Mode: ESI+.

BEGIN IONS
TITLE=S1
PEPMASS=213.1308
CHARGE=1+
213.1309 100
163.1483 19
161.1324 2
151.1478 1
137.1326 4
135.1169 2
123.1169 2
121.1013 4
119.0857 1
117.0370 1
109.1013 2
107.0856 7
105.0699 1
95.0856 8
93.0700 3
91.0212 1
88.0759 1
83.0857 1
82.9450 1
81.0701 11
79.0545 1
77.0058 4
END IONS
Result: The ion is C12H21OS+. Retention 8.0 min.
Annotated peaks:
  213.1309 precursor
  163.1483 C12H19+ (H2OS lost)
  161.1324 C12H17+ (H4OS lost)
  151.1478 C11H19+ (CH2OS lost)
  137.1326 C10H17+ (C2H4OS lost)
  135.1169 C10H15+ (C2H6OS lost)
  123.1169 C9H15+ (C3H6OS lost)
  121.1013 C9H13+ (C3H8OS lost)
  119.0857 C9H11+ (C3H10OS lost)
  117.0370 C5H9OS+ (C7H12 lost)
  109.1013 C8H13+
  107.0856 C8H11+
  105.0699 C8H9+
  95.0856 C7H11+
  93.0700 C7H9+
  83.0857 C6H11+
  81.0701 C6H9+
  79.0545 C6H7+
  77.0058 C2H5OS+

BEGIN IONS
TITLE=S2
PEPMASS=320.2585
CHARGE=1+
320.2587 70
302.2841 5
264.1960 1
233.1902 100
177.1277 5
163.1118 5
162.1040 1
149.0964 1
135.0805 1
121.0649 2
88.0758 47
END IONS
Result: Ion C20H34NO2+, likely [M+H]+ of C20H33NO2; structure open. Class: Benzene and substituted derivatives. Retention 8.4 min.
Annotated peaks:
  320.2587 precursor
  233.1902 C16H25O+ (C4H9NO lost)
  177.1277 C12H17O+
  163.1118 C11H15O+
  88.0758 C4H10NO+
Possible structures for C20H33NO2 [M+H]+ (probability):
  Cc1cc(C(C)(C)CC(C)(C)C)cc(CN2CCOCC2)c1O 13%
  something else 87%

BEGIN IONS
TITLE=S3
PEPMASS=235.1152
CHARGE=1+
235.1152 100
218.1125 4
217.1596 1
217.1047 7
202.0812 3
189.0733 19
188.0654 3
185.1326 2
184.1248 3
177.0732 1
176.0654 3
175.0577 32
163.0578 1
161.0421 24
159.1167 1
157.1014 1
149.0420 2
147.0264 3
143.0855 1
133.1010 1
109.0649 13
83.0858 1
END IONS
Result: The ion is C14H19OS+. Retention 8.4 min.
Annotated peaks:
  235.1152 precursor
  218.1125 C14H18S+•
  217.1047 C14H17S+ (H2O lost)
  189.0733 C12H13S+ (C2H6O lost)
  185.1326 C14H17+ (H2OS lost)
  175.0577 C11H11S+ (C3H8O lost)
  163.0578 C10H11S+ (C4H8O lost)
  161.0421 C10H9S+ (C4H10O lost)
  149.0420 C9H9S+ (C5H10O lost)
  147.0264 C9H7S+ (C5H12O lost)
  109.0649 C7H9O+

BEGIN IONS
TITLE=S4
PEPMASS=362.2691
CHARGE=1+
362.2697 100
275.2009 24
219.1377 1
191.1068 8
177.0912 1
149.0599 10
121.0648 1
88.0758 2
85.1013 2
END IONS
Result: The ion is C22H36NO3+. Retention 9.0 min.
Annotated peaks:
  362.2697 precursor
  275.2009 C18H27O2+ (C4H9NO lost)
  191.1068 C12H15O2+
  149.0599 C9H9O2+
  88.0758 C4H10NO+
  85.1013 C6H13+

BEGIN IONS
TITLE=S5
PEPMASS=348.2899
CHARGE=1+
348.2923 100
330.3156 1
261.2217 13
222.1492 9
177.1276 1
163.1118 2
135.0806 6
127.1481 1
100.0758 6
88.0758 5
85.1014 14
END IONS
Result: No confident match or formula. Retention 9.3 min.

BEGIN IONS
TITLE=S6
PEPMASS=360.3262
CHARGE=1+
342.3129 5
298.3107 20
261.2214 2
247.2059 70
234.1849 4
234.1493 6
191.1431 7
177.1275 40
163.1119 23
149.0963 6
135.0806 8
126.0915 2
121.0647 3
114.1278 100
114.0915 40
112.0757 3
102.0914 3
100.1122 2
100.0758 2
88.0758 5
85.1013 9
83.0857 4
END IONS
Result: Unassigned. Retention 9.7 min.

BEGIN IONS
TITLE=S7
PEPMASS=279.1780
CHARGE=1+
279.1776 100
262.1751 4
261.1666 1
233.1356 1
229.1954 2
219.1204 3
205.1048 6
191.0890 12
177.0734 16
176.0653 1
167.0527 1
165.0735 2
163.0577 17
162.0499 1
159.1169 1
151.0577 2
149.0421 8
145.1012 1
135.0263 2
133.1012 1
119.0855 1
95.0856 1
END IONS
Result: Best ion formula, uncertain: C17H27OS+. Retention 10.4 min.
Annotated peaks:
  279.1776 precursor
  262.1751 C17H26S+•
  261.1666 C17H25S+ (H2O lost)
  233.1356 C15H21S+ (C2H6O lost)
  229.1954 C17H25+ (H2OS lost)
  219.1204 C14H19S+ (C3H8O lost)
  205.1048 C13H17S+ (C4H10O lost)
  191.0890 C12H15S+ (C5H12O lost)
  177.0734 C11H13S+
  167.0527 C9H11OS+
  165.0735 C10H13S+
  163.0577 C10H11S+
  159.1169 C12H15+
  151.0577 C9H11S+
  149.0421 C9H9S+
  145.1012 C11H13+
  135.0263 C8H7S+
  119.0855 C9H11+
  95.0856 C7H11+

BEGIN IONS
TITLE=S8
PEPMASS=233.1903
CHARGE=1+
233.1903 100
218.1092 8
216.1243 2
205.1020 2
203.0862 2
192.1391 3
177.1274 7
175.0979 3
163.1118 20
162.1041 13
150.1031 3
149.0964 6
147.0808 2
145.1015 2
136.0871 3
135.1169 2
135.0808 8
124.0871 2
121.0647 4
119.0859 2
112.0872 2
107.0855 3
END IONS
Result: The ion is C16H25O+. Retention 11.2 min.
Annotated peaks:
  233.1903 precursor
  177.1274 C12H17O+ (C4H8 lost)
  163.1118 C11H15O+ (C5H10 lost)
  162.1041 C11H14O+•
  150.1031 C10H14O+•
  149.0964 C10H13O+ (C6H12 lost)
  147.0808 C10H11O+ (C6H14 lost)
  145.1015 C11H13+ (C5H12O lost)
  135.1169 C10H15+ (C6H10O lost)
  135.0808 C9H11O+ (C7H14 lost)
  121.0647 C8H9O+
  119.0859 C9H11+
  107.0855 C8H11+

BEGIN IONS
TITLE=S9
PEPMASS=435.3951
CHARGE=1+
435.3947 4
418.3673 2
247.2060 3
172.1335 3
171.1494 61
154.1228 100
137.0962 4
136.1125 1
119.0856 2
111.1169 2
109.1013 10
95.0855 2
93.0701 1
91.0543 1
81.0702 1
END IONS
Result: The ion is C27H51N2O2+. Retention 11.4 min.
Annotated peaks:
  435.3947 precursor
  171.1494 C9H19N2O+
  154.1228 C9H16NO+
  109.1013 C8H13+

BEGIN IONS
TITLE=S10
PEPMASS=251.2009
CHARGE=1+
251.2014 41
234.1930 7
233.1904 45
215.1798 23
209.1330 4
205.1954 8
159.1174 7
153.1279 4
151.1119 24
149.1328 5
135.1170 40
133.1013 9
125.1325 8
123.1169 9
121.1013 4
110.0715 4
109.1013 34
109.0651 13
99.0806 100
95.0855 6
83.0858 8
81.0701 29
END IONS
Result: The ion is C16H27O2+. Retention 11.5 min.
Annotated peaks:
  251.2014 precursor
  233.1904 C16H25O+ (H2O lost)
  215.1798 C16H23+ (2 H2O lost)
  205.1954 C15H25+ (CH2O2 lost)
  151.1119 C10H15O+
  149.1328 C11H17+
  135.1170 C10H15+
  125.1325 C9H17+
  123.1169 C9H15+
  109.1013 C8H13+
  109.0651 C7H9O+
  99.0806 C6H11O+
  95.0855 C7H11+
  83.0858 C6H11+
  81.0701 C6H9+

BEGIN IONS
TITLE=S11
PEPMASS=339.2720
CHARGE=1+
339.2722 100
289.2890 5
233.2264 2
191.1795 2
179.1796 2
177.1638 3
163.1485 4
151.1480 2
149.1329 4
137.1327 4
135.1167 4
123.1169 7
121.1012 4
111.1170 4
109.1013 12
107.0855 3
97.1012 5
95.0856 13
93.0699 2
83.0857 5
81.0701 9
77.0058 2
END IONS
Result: Formula only (level 4): ion C21H39OS+; adduct uncertain. Retention 11.6 min.
Annotated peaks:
  339.2722 precursor
  289.2890 C21H37+ (H2OS lost)
  233.2264 C17H29+
  191.1795 C14H23+
  179.1796 C13H23+
  177.1638 C13H21+
  163.1485 C12H19+
  151.1480 C11H19+
  149.1329 C11H17+
  137.1327 C10H17+
  135.1167 C10H15+
  123.1169 C9H15+
  121.1012 C9H13+
  111.1170 C8H15+
  109.1013 C8H13+
  107.0855 C8H11+
  97.1012 C7H13+
  95.0856 C7H11+
  93.0699 C7H9+
  83.0857 C6H11+
  81.0701 C6H9+
  77.0058 C2H5OS+

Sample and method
Source given for the study: environmental samples
Acquired on: Q Exactive
Preparation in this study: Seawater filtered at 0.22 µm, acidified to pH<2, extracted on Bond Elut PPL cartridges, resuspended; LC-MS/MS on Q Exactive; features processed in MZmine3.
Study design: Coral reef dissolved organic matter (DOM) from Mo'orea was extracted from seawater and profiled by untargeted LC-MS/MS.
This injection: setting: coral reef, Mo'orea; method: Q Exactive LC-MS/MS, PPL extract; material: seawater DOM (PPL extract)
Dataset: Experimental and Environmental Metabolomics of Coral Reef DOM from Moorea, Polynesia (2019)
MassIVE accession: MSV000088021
